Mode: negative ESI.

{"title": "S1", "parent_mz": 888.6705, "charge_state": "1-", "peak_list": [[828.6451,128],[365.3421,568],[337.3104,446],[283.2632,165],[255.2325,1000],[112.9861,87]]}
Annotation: [M+HCOO]- of PC 16:0_24:1, C48H94NO8P (rule-based lipid annotation). Double-bond positions are not determined. tR 1290 s. Collision energy 30.
Fragment ions: 255.2325: C16H31O2- | 283.2632: C18H35O2- | 337.3104: C22H41O2- | 365.3421: C24H45O2-

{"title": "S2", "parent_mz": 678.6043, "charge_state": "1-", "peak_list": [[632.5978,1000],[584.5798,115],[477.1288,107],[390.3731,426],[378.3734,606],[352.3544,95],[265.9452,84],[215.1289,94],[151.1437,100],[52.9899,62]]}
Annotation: Ion formula C42H80NO5-; adduct and structure open. Estimated probability 0.99. tR 1309 s. Collision energy 30.
Fragment ions: 215.1289: C11H19O4- | 378.3734: C25H48NO- | 390.3731: C26H48NO- | 632.5978: C41H78NO3- (loss of CH2O2)

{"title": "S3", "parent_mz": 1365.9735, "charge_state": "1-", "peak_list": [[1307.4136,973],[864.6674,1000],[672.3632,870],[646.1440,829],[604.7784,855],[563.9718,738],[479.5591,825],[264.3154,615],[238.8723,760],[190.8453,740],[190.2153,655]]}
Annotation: No confident match or formula. tR 1300 s. Collision energy 30.

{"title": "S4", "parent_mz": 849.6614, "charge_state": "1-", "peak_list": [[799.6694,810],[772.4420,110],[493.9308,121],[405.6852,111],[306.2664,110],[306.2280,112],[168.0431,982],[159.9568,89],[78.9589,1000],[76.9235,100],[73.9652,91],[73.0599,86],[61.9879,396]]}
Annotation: No annotation. tR 1297 s. Collision energy 30.

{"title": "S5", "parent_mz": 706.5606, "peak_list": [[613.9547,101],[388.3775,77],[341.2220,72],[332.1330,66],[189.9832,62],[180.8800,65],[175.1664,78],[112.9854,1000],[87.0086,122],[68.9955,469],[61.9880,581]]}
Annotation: Unknown. tR 1304 s. Collision energy 30.

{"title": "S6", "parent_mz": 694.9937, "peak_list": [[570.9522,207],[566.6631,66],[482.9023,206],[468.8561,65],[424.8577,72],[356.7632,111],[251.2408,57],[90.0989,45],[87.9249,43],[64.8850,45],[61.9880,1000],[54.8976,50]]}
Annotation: Unknown. tR 1309 s. Collision energy 30.

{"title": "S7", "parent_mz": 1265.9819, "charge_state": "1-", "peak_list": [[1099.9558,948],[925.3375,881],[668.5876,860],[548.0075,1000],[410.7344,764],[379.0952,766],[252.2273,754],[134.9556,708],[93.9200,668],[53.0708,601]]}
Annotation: No annotation. tR 1314 s. Collision energy 30.

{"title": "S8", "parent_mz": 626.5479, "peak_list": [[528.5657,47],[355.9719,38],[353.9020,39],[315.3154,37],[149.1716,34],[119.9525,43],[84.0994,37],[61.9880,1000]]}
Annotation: No confident match or formula. tR 1299 s. Collision energy 30.

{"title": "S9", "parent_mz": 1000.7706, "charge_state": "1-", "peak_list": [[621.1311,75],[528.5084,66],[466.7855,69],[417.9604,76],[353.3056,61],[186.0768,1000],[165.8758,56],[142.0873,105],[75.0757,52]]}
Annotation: Unassigned. tR 1312 s. Collision energy 30.

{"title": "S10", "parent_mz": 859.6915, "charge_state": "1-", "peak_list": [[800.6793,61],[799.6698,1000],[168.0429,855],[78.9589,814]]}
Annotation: Fragments are those of a sphingomyelin. Mass fits SM 42:1;O2, C47H95N2O6P, as [M+HCOO]-. Only the total of carbons and double bonds is known. tR 1312 s. Collision energy 30.
Fragment ions: 78.9589: O3P- | 168.0429: C4H11NO4P- | 799.6698: C46H92N2O6P- (loss of C2H4O2)

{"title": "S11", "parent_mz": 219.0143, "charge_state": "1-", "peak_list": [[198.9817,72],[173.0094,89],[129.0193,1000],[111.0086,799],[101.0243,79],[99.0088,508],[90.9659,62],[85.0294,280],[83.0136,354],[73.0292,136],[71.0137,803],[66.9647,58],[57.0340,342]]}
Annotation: Ion formula C7H7O8-; adduct and structure open. Estimated probability 0.99. tR 1307 s. Collision energy 30.
Fragment ions: 57.0340: C3H5O- (loss of C4H2O7) | 71.0137: C3H3O2- (loss of C4H4O6) | 73.0292: C3H5O2- (loss of C4H2O6) | 83.0136: C4H3O2- (loss of C3H4O6) | 85.0294: C4H5O2- (loss of C3H2O6) | 99.0088: C4H3O3- (loss of C3H4O5) | 101.0243: C4H5O3- (loss of C3H2O5) | 111.0086: C5H3O3- (loss of C2H4O5) | 129.0193: C5H5O4- (loss of C2H2O4) | 173.0094: C6H5O6- (loss of CH2O2)

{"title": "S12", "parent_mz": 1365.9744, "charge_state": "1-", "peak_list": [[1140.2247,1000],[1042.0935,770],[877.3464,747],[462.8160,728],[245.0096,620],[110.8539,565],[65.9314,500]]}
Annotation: Unknown. tR 1311 s. Collision energy 30.

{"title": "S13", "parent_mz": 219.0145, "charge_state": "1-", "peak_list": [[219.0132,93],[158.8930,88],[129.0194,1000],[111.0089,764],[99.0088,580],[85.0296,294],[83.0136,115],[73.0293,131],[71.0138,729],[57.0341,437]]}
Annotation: Ion formula C7H7O8-; adduct and structure open. Estimated probability 0.99. tR 1318 s. Collision energy 30.
Fragment ions: 57.0341: C3H5O- (loss of C4H2O7) | 71.0138: C3H3O2- (loss of C4H4O6) | 73.0293: C3H5O2- (loss of C4H2O6) | 83.0136: C4H3O2- (loss of C3H4O6) | 85.0296: C4H5O2- (loss of C3H2O6) | 99.0088: C4H3O3- (loss of C3H4O5) | 111.0089: C5H3O3- (loss of C2H4O5) | 129.0194: C5H5O4- (loss of C2H2O4) | 219.0132: C7H7O8- (precursor)

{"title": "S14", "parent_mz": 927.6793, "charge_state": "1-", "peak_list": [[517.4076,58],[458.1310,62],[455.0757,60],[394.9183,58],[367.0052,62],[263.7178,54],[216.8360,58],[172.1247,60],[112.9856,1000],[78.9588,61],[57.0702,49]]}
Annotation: Ion formula C49H97N2NaO10P-; adduct and structure open. Another ion of the same compound would help confirm this. Estimated probability 0.93. tR 1314 s. Collision energy 30.
Fragment ions: 57.0702: C4H9- | 78.9588: O3P- | 112.9856: C2H2NaO4-

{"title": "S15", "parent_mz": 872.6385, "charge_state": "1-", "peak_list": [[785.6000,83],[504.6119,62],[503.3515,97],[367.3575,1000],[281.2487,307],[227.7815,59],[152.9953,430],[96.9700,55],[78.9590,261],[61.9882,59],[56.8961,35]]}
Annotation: Likely formula C48H92NO10P ([M-H]-, ion C48H91NO10P-). Estimated probability 0.97. tR 1298 s. Collision energy 30.
Fragment ions: 78.9590: O3P- | 96.9700: H2O4P- | 152.9953: C3H6O5P- | 281.2487: C18H33O2- | 367.3575: C24H47O2- | 503.3515: C27H52O6P-

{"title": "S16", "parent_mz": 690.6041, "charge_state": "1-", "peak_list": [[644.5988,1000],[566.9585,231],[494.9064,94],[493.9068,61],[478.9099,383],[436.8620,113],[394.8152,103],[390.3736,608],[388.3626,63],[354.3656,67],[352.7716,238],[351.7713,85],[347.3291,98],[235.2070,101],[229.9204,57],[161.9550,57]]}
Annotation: Ion formula C43H80NO5-; adduct and structure open. Estimated probability 0.99. tR 1309 s. Collision energy 30.
Fragment ions: 235.2070: C16H27O- | 390.3736: C26H48NO- | 644.5988: C42H78NO3- (loss of CH2O2)

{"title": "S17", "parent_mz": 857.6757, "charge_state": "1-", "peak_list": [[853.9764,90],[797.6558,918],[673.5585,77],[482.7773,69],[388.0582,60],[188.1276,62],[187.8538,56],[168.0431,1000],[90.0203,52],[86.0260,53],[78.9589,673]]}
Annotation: SM 42:2;O2, C47H93N2O6P, [M+HCOO]-; sphingomyelin by its class-specific fragments. Sum composition; the individual chains are not resolved. tR 1302 s. Collision energy 30.
Fragment ions: 78.9589: O3P- | 90.0203: C2H4NO3- | 168.0431: C4H11NO4P- | 797.6558: C46H90N2O6P- (loss of C2H4O2)

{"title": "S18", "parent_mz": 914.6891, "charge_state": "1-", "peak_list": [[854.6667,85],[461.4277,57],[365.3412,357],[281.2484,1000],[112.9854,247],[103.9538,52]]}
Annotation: No confident match or formula. tR 1293 s. Collision energy 30.

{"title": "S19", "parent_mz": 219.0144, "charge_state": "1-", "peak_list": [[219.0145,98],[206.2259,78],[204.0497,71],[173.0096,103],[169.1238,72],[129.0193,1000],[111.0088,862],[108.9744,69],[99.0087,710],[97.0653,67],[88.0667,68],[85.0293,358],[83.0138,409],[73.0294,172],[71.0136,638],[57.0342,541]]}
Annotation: Ion formula C7H7O8-; adduct and structure open. Estimated probability 0.99. tR 1296 s. Collision energy 30.
Fragment ions: 57.0342: C3H5O- (loss of C4H2O7) | 71.0136: C3H3O2- (loss of C4H4O6) | 73.0294: C3H5O2- (loss of C4H2O6) | 83.0138: C4H3O2- (loss of C3H4O6) | 85.0293: C4H5O2- (loss of C3H2O6) | 99.0087: C4H3O3- (loss of C3H4O5) | 111.0088: C5H3O3- (loss of C2H4O5) | 129.0193: C5H5O4- (loss of C2H2O4) | 173.0096: C6H5O6- (loss of CH2O2) | 219.0145: C7H7O8- (precursor)

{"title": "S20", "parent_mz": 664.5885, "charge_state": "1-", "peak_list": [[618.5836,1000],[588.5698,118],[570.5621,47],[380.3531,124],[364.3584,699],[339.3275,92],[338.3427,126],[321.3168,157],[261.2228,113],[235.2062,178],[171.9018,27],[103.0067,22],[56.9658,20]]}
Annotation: Ion formula C41H78NO5-; adduct and structure open. Estimated probability 1.00. tR 1308 s. Collision energy 30.
Fragment ions: 235.2062: C16H27O- | 261.2228: C18H29O- | 321.3168: C22H41O- | 338.3427: C22H44NO- | 339.3275: C22H43O2- | 364.3584: C24H46NO- | 380.3531: C24H46NO2- | 570.5621: C39H72NO- (loss of C2H6O4) | 618.5836: C40H76NO3- (loss of CH2O2)

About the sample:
Instrument: Thermo Q Exactive Orbitrap
Study design: Heart lipidomics of wild type and CHCHD10 S55L heterozygous knock-in mice fed a control or high fat diet from in utero until 75 days. The study tests how high fat diet alters the heart lipid profile in mutant versus wild type mice.
Sample metadata: run type: pooled QC; method: negative mode; treatment: Control Diet; material: Heart; chromatography: Reversed phase; Imtakt Cadenza CD-C18 (150 x 2.1mm, 3um)
Dataset: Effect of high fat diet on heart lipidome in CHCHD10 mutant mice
